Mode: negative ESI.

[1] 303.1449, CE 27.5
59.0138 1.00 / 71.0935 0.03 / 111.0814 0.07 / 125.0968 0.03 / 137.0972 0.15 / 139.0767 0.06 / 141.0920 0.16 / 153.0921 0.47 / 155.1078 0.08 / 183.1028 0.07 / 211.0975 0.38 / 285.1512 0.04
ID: The ion is C14H23O7-. Estimated probability 0.99.
Peak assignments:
  59.0138 C2H3O2-
  111.0814 C7H11O-
  137.0972 C9H13O-
  139.0767 C8H11O2-
  141.0920 C8H13O2-
  153.0921 C9H13O2-
  155.1078 C9H15O2-
  183.1028 C10H15O3-
  211.0975 C11H15O4-

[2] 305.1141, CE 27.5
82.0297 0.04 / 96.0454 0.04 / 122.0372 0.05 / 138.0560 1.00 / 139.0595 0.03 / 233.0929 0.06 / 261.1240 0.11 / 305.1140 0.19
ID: C15H17N2O5-; most likely C15H18N2O5 as [M-H]-. No structure assigned. Estimated probability 0.99.
Peak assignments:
  96.0454 C5H6NO-
  138.0560 C7H8NO2-
  233.0929 C12H13N2O3-
  305.1140 precursor

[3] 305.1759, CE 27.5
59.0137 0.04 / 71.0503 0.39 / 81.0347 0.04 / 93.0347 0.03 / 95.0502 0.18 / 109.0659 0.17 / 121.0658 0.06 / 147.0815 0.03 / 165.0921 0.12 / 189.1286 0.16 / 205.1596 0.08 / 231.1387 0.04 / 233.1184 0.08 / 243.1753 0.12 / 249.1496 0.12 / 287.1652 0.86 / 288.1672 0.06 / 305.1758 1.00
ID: The ion is C18H25O4-. Estimated probability 1.00.
Peak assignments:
  59.0137 C2H3O2-
  71.0503 C4H7O-
  81.0347 C5H5O-
  95.0502 C6H7O-
  109.0659 C7H9O-
  121.0658 C8H9O-
  165.0921 C10H13O2-
  189.1286 C13H17O-
  205.1596 C14H21O-
  233.1184 C14H17O3-
  243.1753 C17H23O-
  249.1496 C15H21O3-
  287.1652 C18H23O3-
  305.1758 precursor

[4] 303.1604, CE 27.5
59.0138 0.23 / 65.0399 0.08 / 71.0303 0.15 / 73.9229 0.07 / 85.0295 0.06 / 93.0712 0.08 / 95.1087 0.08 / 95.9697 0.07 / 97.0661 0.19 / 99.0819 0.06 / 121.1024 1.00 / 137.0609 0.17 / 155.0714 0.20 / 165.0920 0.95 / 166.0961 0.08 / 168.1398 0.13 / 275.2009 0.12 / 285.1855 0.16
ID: C18H23O4-; most likely C18H24O4 as [M-H]-. No structure assigned. Estimated probability 0.93.
Peak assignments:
  59.0138 C2H3O2-
  65.0399 C5H5-
  85.0295 C4H5O2-
  93.0712 C7H9-
  97.0661 C6H9O-
  99.0819 C6H11O-
  121.1024 C9H13-
  137.0609 C8H9O2-
  155.0714 C8H11O3-
  165.0920 C10H13O2-

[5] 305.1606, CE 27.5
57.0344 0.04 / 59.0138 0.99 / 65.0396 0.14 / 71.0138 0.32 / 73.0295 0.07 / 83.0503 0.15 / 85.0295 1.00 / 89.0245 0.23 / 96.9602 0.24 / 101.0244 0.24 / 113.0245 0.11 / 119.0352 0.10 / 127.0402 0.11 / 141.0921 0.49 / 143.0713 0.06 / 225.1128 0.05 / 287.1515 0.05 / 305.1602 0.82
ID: C14H25O7-; most likely C14H26O7 as [M-H]-. No structure assigned. Estimated probability 0.93.
Peak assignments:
  57.0344 C3H5O-
  59.0138 C2H3O2-
  65.0396 C5H5-
  71.0138 C3H3O2-
  73.0295 C3H5O2-
  83.0503 C5H7O-
  85.0295 C4H5O2-
  89.0245 C3H5O3-
  101.0244 C4H5O3-
  113.0245 C5H5O3-
  119.0352 C4H7O4-
  127.0402 C6H7O3-
  141.0921 C8H13O2-
  143.0713 C7H11O3-
  287.1515 C14H23O6-
  305.1602 precursor

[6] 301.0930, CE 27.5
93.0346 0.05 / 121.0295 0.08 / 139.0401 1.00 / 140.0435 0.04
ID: C13H17O8-; most likely C13H18O8 as [M-H]-. No structure assigned. Likely class: Organooxygen compounds. Estimated probability 0.99.
Chance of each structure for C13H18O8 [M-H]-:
  7% Calleryanin, OCc1ccc(OC2OC(CO)C(O)C(O)C2O)c(O)c1
  3% OCc1ccc(O)c(OC2OC(CO)C(O)C(O)C2O)c1 (in silico)
  90% not listed
Peak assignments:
  93.0346 C6H5O-
  121.0295 C7H5O2-
  139.0401 C7H7O3-

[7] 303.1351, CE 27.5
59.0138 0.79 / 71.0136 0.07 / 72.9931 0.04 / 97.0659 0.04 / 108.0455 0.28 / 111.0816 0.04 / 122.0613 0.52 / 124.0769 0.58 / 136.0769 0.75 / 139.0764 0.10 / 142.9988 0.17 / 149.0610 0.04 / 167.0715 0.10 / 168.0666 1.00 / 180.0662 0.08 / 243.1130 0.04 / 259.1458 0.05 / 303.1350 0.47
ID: C16H19N2O4-; most likely C16H20N2O4 as [M-H]-. No structure assigned. Estimated probability 0.97.
Peak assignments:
  59.0138 C2H3O2-
  71.0136 C3H3O2-
  72.9931 C2HO3-
  97.0659 C6H9O-
  108.0455 C6H6NO-
  111.0816 C7H11O-
  122.0613 C7H8NO-
  124.0769 C7H10NO-
  136.0769 C8H10NO-
  139.0764 C8H11O2-
  149.0610 C9H9O2-
  167.0715 C9H11O3-
  168.0666 C8H10NO3-
  180.0662 C9H10NO3-
  259.1458 C15H19N2O2-
  303.1350 precursor

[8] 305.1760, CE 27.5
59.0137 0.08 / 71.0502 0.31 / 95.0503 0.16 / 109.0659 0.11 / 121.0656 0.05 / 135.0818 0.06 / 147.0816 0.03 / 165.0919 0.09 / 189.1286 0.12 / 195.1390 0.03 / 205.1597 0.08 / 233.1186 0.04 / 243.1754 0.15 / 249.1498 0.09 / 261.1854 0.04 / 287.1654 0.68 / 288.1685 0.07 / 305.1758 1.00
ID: The ion is C18H25O4-. Estimated probability 1.00.
Peak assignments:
  59.0137 C2H3O2-
  71.0502 C4H7O-
  95.0503 C6H7O-
  109.0659 C7H9O-
  121.0656 C8H9O-
  135.0818 C9H11O-
  147.0816 C10H11O-
  165.0919 C10H13O2-
  189.1286 C13H17O-
  195.1390 C12H19O2-
  205.1597 C14H21O-
  233.1186 C14H17O3-
  243.1754 C17H23O-
  249.1498 C15H21O3-
  287.1654 C18H23O3-
  305.1758 precursor

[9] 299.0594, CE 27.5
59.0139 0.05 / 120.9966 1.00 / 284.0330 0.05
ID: Ion formula probably C13H15O6S-. Estimated probability 0.51.
Chance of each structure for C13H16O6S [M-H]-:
  20% ethyl 2-hydroxy-2-[2-(oxetan-3-ylsulfonyl)phenyl]acetate, CCOC(=O)C(O)c1ccccc1S(=O)(=O)C1COC1
  80% not listed
Peak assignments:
  59.0139 C2H3O2-
  120.9966 C3H5O3S-

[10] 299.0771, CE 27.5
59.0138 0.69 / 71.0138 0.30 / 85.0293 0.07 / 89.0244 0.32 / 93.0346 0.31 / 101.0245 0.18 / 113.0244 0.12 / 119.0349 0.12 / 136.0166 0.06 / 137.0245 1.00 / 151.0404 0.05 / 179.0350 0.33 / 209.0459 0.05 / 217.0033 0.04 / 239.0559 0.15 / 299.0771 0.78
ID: The ion is C13H15O8-. Estimated probability 1.00.
Peak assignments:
  59.0138 C2H3O2-
  71.0138 C3H3O2-
  85.0293 C4H5O2-
  89.0244 C3H5O3-
  93.0346 C6H5O-
  101.0245 C4H5O3-
  113.0244 C5H5O3-
  119.0349 C4H7O4-
  137.0245 C7H5O3-
  151.0404 C8H7O3-
  179.0350 C9H7O4-
  209.0459 C10H9O5-
  239.0559 C11H11O6-
  299.0771 precursor

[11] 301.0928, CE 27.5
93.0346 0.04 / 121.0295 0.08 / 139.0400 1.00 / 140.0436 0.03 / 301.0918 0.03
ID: C13H17O8-; most likely C13H18O8 as [M-H]-. No structure assigned. Likely class: Organooxygen compounds. Estimated probability 0.99.
Chance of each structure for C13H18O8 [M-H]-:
  7% Calleryanin, OCc1ccc(OC2OC(CO)C(O)C(O)C2O)c(O)c1
  3% OCc1ccc(O)c(OC2OC(CO)C(O)C(O)C2O)c1 (in silico)
  90% not listed
Peak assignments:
  93.0346 C6H5O-
  121.0295 C7H5O2-
  139.0400 C7H7O3-
  301.0918 precursor

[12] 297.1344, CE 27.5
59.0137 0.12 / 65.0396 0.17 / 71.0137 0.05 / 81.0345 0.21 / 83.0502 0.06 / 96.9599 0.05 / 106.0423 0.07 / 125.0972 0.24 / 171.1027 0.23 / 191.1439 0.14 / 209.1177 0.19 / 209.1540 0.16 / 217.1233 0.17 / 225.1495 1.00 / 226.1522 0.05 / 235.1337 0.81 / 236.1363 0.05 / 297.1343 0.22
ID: C15H21O6-; most likely C15H22O6 as [M-H]-. No structure assigned. Estimated probability 0.99.
Peak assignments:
  59.0137 C2H3O2-
  65.0396 C5H5-
  71.0137 C3H3O2-
  81.0345 C5H5O-
  83.0502 C5H7O-
  125.0972 C8H13O-
  171.1027 C9H15O3-
  191.1439 C13H19O-
  217.1233 C14H17O2-
  225.1495 C13H21O3-
  235.1337 C14H19O3-
  297.1343 precursor

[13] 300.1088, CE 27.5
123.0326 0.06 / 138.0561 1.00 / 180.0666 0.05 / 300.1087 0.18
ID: The ion is C13H18NO7-. Estimated probability 1.00.
Peak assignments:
  138.0561 C7H8NO2-
  180.0666 C9H10NO3-
  300.1087 precursor

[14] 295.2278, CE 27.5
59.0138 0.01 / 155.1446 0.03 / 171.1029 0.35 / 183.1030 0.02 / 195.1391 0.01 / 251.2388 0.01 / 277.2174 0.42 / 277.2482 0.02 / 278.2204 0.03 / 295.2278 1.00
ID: [M-H]- of FA 18:2;O, C18H32O3; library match, given at the level the spectrum supports. Belongs to fatty acid.
Peak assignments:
  59.0138 C2H3O2-
  171.1029 C9H15O3-
  251.2388 C17H31O-
  277.2174 C18H29O2-
  295.2278 precursor

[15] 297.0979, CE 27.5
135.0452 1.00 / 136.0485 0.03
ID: C14H17O7-; most likely C14H18O7 as [M-H]-. No structure assigned. Estimated probability 0.97.
Peak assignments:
  135.0452 C8H7O2-

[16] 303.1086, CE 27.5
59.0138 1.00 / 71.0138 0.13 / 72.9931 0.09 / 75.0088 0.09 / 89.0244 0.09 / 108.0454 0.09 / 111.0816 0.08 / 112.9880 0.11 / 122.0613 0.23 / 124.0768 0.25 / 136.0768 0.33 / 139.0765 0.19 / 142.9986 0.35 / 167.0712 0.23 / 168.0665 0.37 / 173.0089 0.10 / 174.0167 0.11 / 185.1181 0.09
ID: The ion is C13H19O8-. Estimated probability 0.99.
Peak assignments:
  59.0138 C2H3O2-
  71.0138 C3H3O2-
  72.9931 C2HO3-
  75.0088 C2H3O3-
  89.0244 C3H5O3-
  111.0816 C7H11O-
  112.9880 C4HO4-
  139.0765 C8H11O2-
  142.9986 C5H3O5-
  167.0712 C9H11O3-
  173.0089 C6H5O6-
  174.0167 C6H6O6-•
  185.1181 C10H17O3-

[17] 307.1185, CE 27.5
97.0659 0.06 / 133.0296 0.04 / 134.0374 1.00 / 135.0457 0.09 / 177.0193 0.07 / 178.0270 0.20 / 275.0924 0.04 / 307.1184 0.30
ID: C16H19O6-; most likely C16H20O6 as [M-H]-. No structure assigned. Likely class: Cinnamic acids and derivatives. Estimated probability 0.98.
Peak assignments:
  97.0659 C6H9O-
  134.0374 C8H6O2-•
  135.0457 C8H7O2-
  177.0193 C9H5O4-
  178.0270 C9H6O4-•
  275.0924 C15H15O5-
  307.1184 precursor

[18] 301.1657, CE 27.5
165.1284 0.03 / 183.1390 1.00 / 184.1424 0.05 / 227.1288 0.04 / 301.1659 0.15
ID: C15H25O6-; most likely C15H26O6 as [M-H]-. No structure assigned. Estimated probability 0.99.
Peak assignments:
  183.1390 C11H19O2-
  227.1288 C12H19O4-
  301.1659 precursor

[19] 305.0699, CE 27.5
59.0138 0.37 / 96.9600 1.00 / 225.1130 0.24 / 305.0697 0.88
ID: C12H17O7S-; most likely C12H18O7S as [M-H]-. No structure assigned. Estimated probability 1.00.
Chance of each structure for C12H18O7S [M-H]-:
  30% Sulfo jasmonate, O=C(O)CC1CCC(=O)C1CC=CCCOS(=O)(=O)O
  7% CC(C=CCC1C(=O)CCC1CC(=O)O)OS(=O)(=O)O
  63% not listed
Peak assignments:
  59.0138 C2H3O2-
  96.9600 HO4S-
  225.1130 C12H17O4-
  305.0697 precursor

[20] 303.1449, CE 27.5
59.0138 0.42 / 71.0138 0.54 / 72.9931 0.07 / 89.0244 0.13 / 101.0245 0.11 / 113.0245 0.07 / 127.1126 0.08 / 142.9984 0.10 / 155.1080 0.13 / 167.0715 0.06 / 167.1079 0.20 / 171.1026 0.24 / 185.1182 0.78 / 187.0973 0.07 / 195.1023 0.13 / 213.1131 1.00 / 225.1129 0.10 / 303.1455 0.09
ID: C14H23O7-; most likely C14H24O7 as [M-H]-. No structure assigned. Estimated probability 0.98.
Peak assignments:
  59.0138 C2H3O2-
  71.0138 C3H3O2-
  72.9931 C2HO3-
  89.0244 C3H5O3-
  101.0245 C4H5O3-
  113.0245 C5H5O3-
  127.1126 C8H15O-
  142.9984 C5H3O5-
  155.1080 C9H15O2-
  167.0715 C9H11O3-
  167.1079 C10H15O2-
  171.1026 C9H15O3-
  185.1182 C10H17O3-
  187.0973 C9H15O4-
  195.1023 C11H15O3-
  213.1131 C11H17O4-
  303.1455 precursor

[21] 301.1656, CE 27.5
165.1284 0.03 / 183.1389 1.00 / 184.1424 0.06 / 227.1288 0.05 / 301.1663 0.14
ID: C15H25O6-; most likely C15H26O6 as [M-H]-. No structure assigned. Estimated probability 0.99.
Peak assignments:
  183.1389 C11H19O2-
  227.1288 C12H19O4-
  301.1663 precursor

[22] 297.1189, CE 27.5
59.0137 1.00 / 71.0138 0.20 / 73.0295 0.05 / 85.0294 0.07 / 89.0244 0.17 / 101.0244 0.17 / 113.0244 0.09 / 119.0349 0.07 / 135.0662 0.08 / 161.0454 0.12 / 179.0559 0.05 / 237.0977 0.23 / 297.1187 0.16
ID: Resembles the [M+HCOO]- spectrum of 2-Hydroxypropyl beta-D-glucopyranoside (CC(O)COC1OC(CO)C(O)C(O)C1O, m/z 283.1035); the precursor differs by +CH2. Likely C10H20O7, observed as [M+HCOO]-. Suggests one more CH2 (methylated form or homolog). The link is tentative.
Peak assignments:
  59.0137 C2H3O2-
  71.0138 C3H3O2-
  73.0295 C3H5O2-
  85.0294 C4H5O2-
  89.0244 C3H5O3-
  101.0244 C4H5O3-
  113.0244 C5H5O3-
  161.0454 C6H9O5-
  237.0977 C9H17O7-
  297.1187 precursor

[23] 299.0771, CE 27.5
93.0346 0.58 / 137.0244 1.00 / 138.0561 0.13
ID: C13H15O8-; most likely C13H16O8 as [M-H]-. No structure assigned. Likely class: Organooxygen compounds. Estimated probability 1.00.
Chance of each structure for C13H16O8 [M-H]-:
  15% Benzoic acid + 1O, O-Hex, O=C(O)c1ccc(OC2OC(CO)C(O)C(O)C2O)cc1
  85% not listed
Peak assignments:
  93.0346 C6H5O-
  137.0244 C7H5O3-

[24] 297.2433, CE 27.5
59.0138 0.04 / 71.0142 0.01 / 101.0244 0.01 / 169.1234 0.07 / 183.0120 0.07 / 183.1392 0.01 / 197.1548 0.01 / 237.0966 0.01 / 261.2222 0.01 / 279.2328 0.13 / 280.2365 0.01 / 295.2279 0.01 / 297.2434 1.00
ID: The ion is C18H33O3-. Likely class: Fatty Acyls. Estimated probability 1.00.
Peak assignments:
  59.0138 C2H3O2-
  71.0142 C3H3O2-
  169.1234 C10H17O2-
  183.1392 C11H19O2-
  197.1548 C12H21O2-
  279.2328 C18H31O2-
  297.2434 precursor

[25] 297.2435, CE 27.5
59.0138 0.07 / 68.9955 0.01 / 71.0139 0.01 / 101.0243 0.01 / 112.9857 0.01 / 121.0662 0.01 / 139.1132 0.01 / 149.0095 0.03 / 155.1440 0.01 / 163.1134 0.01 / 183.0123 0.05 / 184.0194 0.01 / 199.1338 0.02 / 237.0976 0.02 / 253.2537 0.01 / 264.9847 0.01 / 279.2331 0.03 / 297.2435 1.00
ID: The ion is C18H33O3-. Estimated probability 0.99.
Peak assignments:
  59.0138 C2H3O2-
  71.0139 C3H3O2-
  101.0243 C4H5O3-
  121.0662 C8H9O-
  139.1132 C9H15O-
  155.1440 C10H19O-
  163.1134 C11H15O-
  199.1338 C11H19O3-
  253.2537 C17H33O-
  279.2331 C18H31O2-
  297.2435 precursor

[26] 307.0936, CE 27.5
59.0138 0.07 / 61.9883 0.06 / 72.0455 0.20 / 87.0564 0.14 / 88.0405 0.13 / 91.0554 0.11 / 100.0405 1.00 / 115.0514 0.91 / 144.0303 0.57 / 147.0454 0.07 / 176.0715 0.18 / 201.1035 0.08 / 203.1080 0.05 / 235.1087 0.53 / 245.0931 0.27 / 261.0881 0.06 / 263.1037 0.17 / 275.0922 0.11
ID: The ion is C14H15N2O6-. Likely class: Carboxylic acids and derivatives. Estimated probability 1.00.
Peak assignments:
  59.0138 C2H3O2-
  72.0455 C3H6NO-
  87.0564 C3H7N2O-
  88.0405 C3H6NO2-
  91.0554 C7H7-
  100.0405 C4H6NO2-
  115.0514 C4H7N2O2-
  144.0303 C5H6NO4-
  147.0454 C9H7O2-
  176.0715 C10H10NO2-
  201.1035 C12H13N2O-
  203.1080 C13H15O2-
  235.1087 C12H15N2O3-
  245.0931 C13H13N2O3-
  261.0881 C13H13N2O4-
  263.1037 C13H15N2O4-

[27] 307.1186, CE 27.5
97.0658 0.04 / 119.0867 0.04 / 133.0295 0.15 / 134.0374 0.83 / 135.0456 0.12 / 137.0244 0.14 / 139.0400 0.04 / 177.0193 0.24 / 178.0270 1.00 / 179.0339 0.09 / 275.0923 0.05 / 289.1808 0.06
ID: C16H19O6-; most likely C16H20O6 as [M-H]-. No structure assigned. Likely class: Cinnamic acids and derivatives. Estimated probability 0.97.
Peak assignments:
  97.0658 C6H9O-
  133.0295 C8H5O2-
  134.0374 C8H6O2-•
  135.0456 C8H7O2-
  137.0244 C7H5O3-
  139.0400 C7H7O3-
  177.0193 C9H5O4-
  178.0270 C9H6O4-•
  275.0923 C15H15O5-

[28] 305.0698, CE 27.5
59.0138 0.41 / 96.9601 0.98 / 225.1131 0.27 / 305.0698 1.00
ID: C12H17O7S-; most likely C12H18O7S as [M-H]-. No structure assigned. Estimated probability 1.00.
Chance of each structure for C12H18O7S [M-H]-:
  30% Sulfo jasmonate, O=C(O)CC1CCC(=O)C1CC=CCCOS(=O)(=O)O
  7% CC(C=CCC1C(=O)CCC1CC(=O)O)OS(=O)(=O)O
  63% not listed
Peak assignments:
  59.0138 C2H3O2-
  96.9601 HO4S-
  225.1131 C12H17O4-
  305.0698 precursor

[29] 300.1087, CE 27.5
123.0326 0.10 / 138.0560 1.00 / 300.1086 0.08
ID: The ion is C13H18NO7-. Estimated probability 1.00.
Peak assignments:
  138.0560 C7H8NO2-
  300.1086 precursor

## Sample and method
Organism listed for the study: Boehmeria nivea
Instrument: Q Exactive
Title: Reference metabolome of Boehmeria nivea, several tissues, redundant spectra removed
